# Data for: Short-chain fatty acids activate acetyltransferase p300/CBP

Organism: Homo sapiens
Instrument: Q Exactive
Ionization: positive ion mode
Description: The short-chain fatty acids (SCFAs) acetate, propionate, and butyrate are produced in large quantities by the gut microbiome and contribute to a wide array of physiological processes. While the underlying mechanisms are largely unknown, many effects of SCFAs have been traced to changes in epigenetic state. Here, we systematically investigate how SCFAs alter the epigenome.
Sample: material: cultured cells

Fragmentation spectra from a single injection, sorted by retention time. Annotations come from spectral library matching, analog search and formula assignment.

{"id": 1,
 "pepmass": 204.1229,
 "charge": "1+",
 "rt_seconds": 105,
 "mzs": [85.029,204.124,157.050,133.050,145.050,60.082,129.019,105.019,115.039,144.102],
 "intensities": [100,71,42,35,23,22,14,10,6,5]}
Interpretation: Ion formula C9H18NO4+; adduct and structure open.
Ranked candidates for C9H18NO4 [M+H]+: Acetylcarnitine, CC(=O)OC(CC(=O)O)C[N+](C)(C)C, p=23% | none of these, p=77%

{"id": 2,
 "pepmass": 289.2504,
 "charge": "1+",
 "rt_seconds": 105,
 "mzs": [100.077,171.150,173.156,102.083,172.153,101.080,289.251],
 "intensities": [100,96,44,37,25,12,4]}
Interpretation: No annotation.

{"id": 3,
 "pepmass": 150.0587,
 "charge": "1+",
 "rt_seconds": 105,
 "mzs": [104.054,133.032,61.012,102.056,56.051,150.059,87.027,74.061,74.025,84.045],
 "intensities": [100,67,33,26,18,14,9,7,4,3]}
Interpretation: Neutral formula C5H11NO2S ([M+H]+); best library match Methionine, SMILES CSCCC(N)C(=O)O. A positional isomer or stereoisomer could give the same spectrum.

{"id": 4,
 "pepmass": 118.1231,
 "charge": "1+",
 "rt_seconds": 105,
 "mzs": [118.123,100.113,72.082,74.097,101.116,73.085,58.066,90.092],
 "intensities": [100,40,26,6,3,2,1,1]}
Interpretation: Likely formula C6H15NO ([M+H]+, ion C6H16NO+).
Ranked candidates for C6H15NO [M+H]+: N,N-Diethylethanolamine, CCN(CC)CCO, p=37% | 3-(ethylamino)butan-2-ol, CCNC(C)C(C)O, p=7% | none of these, p=56%

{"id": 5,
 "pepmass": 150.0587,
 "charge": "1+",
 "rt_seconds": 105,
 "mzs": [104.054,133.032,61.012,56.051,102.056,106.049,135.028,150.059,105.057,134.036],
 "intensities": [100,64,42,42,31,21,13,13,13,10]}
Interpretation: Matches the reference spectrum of Methionine. Formula C5H11NO2S, ion [M+H]+, structure CSCCC(N)C(=O)O.

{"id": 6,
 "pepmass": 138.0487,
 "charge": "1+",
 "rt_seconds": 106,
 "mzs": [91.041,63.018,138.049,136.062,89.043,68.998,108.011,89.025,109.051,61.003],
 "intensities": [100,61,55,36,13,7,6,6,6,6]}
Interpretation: Not annotated.

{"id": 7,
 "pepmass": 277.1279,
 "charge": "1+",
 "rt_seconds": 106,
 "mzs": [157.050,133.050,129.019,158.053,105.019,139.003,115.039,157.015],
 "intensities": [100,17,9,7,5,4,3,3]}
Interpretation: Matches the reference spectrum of Triethyl citrate. Formula C12H20O7, ion [M+H]+, structure CCOC(=O)CC(O)(CC(=O)OCC)C(=O)OCC.

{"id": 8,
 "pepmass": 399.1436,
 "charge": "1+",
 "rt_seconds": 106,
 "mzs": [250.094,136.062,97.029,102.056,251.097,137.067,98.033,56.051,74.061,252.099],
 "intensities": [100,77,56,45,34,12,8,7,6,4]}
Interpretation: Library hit: S-adenosyl-L-methionine; C15H22N6O5S; [M+H]+; C[S+](CCC(N)C(=O)[O-])CC1OC(n2cnc3c(N)ncnc32)C(O)C1O.
